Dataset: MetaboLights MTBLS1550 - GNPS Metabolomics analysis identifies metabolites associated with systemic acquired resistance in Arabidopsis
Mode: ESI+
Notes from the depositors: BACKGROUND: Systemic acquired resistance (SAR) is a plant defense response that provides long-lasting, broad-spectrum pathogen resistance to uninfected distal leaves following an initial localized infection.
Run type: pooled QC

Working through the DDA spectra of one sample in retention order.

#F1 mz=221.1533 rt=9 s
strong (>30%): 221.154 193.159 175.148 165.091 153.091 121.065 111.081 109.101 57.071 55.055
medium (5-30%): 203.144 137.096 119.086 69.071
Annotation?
The ion is C14H21O2+. (p = 1.00).
Peak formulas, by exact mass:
- 221.154 C14H21O2+ (precursor)
- 203.144 C14H19O+ loss of H2O
- 193.159 C13H21O+ loss of CO
- 175.148 C13H19+ loss of CH2O2
- 165.091 C10H13O2+ loss of C4H8
- 153.091 C9H13O2+ loss of C5H8
- 137.096 C9H13O+ loss of C5H8O
- 121.065 C8H9O+ loss of C6H12O
- 119.086 C9H11+ loss of C5H10O2
- 111.081 C7H11O+ loss of C7H10O
- 109.101 C8H13+ loss of C6H8O2
- 69.071 C5H9+ loss of C9H12O2
- 57.071 C4H9+ loss of C10H12O2
- 55.055 C4H7+ loss of C10H14O2

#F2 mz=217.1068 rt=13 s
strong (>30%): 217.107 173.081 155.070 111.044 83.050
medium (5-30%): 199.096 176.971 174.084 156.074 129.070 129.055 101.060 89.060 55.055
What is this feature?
The ion is C10H17O5+. (p = 0.99).
Peak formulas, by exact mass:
- 217.107 C10H17O5+ (precursor)
- 199.096 C10H15O4+ loss of H2O
- 173.081 C8H13O4+ loss of C2H4O
- 155.070 C8H11O3+ loss of C2H6O2
- 129.055 C6H9O3+ loss of C4H8O2
- 111.044 C6H7O2+ loss of C4H10O3
- 101.060 C5H9O2+ loss of C5H8O3
- 89.060 C4H9O2+ loss of C6H8O3
- 83.050 C5H7O+ loss of C5H10O4
- 55.055 C4H7+ loss of C6H10O5

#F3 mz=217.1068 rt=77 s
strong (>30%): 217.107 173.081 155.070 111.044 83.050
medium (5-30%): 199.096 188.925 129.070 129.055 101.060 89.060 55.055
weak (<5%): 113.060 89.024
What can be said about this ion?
The ion is C10H17O5+. (p = 0.99).
Peak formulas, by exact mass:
- 217.107 C10H17O5+ (precursor)
- 199.096 C10H15O4+ loss of H2O
- 173.081 C8H13O4+ loss of C2H4O
- 155.070 C8H11O3+ loss of C2H6O2
- 129.055 C6H9O3+ loss of C4H8O2
- 113.060 C6H9O2+ loss of C4H8O3
- 111.044 C6H7O2+ loss of C4H10O3
- 101.060 C5H9O2+ loss of C5H8O3
- 89.060 C4H9O2+ loss of C6H8O3
- 89.024 C3H5O3+ loss of C7H12O2
- 83.050 C5H7O+ loss of C5H10O4
- 55.055 C4H7+ loss of C6H10O5

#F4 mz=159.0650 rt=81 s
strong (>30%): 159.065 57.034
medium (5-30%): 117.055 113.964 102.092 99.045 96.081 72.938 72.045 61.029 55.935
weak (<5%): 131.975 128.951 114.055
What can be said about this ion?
The ion is C7H11O4+. (p = 1.00).
Peak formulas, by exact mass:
- 159.065 C7H11O4+ (precursor)
- 117.055 C5H9O3+ loss of C2H2O
- 99.045 C5H7O2+ loss of C2H4O2
- 61.029 C2H5O2+ loss of C5H6O2
- 57.034 C3H5O+ loss of C4H6O3
Possible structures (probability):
- 30% Glyceryl diacetate, CC(=O)OCC(CO)OC(C)=O as [M+H-H2O]+
- 19% (3-acetyloxy-2-hydroxypropyl) acetate, CC(=O)OCC(O)COC(C)=O as [M+H-H2O]+
- 5% 2-acetyloxyprop-1-enyl acetate, CC(=O)OC=C(C)OC(C)=O as [M+H]+
- 46% other

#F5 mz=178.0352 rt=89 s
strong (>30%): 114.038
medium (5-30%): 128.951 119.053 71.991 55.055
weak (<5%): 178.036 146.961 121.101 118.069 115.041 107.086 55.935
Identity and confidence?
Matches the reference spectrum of sulforaphane. Formula C6H11NOS2, ion [M+H]+, structure C(CCCN=C=S)[S+](C)[O-].
Peak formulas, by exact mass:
- 178.036 C6H12NOS2+ (precursor)
- 119.053 C5H11OS+ loss of CHNS
- 118.069 C5H12NS+ loss of COS
- 114.038 C5H8NS+ loss of CH4OS
- 71.991 C2H2NS+ loss of C4H10OS
- 55.055 C4H7+ loss of C2H5NOS2

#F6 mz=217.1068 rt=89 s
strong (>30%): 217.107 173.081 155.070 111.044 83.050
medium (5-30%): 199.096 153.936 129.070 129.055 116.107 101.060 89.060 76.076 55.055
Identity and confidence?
The ion is C10H17O5+. (p = 0.99).
Peak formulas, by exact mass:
- 217.107 C10H17O5+ (precursor)
- 199.096 C10H15O4+ loss of H2O
- 173.081 C8H13O4+ loss of C2H4O
- 155.070 C8H11O3+ loss of C2H6O2
- 129.055 C6H9O3+ loss of C4H8O2
- 111.044 C6H7O2+ loss of C4H10O3
- 101.060 C5H9O2+ loss of C5H8O3
- 89.060 C4H9O2+ loss of C6H8O3
- 83.050 C5H7O+ loss of C5H10O4
- 55.055 C4H7+ loss of C6H10O5

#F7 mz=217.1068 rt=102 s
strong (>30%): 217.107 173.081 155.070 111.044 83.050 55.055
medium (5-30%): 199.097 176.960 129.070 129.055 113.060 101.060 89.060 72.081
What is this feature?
The ion is C10H17O5+. (p = 0.99).
Peak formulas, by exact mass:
- 217.107 C10H17O5+ (precursor)
- 199.097 C10H15O4+ loss of H2O
- 173.081 C8H13O4+ loss of C2H4O
- 155.070 C8H11O3+ loss of C2H6O2
- 129.055 C6H9O3+ loss of C4H8O2
- 113.060 C6H9O2+ loss of C4H8O3
- 111.044 C6H7O2+ loss of C4H10O3
- 101.060 C5H9O2+ loss of C5H8O3
- 89.060 C4H9O2+ loss of C6H8O3
- 83.050 C5H7O+ loss of C5H10O4
- 55.055 C4H7+ loss of C6H10O5

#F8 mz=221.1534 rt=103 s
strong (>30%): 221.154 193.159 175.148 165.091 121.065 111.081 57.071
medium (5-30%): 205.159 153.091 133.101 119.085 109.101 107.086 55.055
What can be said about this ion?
The ion is C14H21O2+. (p = 1.00).
Peak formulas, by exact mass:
- 221.154 C14H21O2+ (precursor)
- 193.159 C13H21O+ loss of CO
- 175.148 C13H19+ loss of CH2O2
- 165.091 C10H13O2+ loss of C4H8
- 153.091 C9H13O2+ loss of C5H8
- 133.101 C10H13+ loss of C4H8O2
- 121.065 C8H9O+ loss of C6H12O
- 119.085 C9H11+ loss of C5H10O2
- 111.081 C7H11O+ loss of C7H10O
- 109.101 C8H13+ loss of C6H8O2
- 107.086 C8H11+ loss of C6H10O2
- 57.071 C4H9+ loss of C10H12O2
- 55.055 C4H7+ loss of C10H14O2
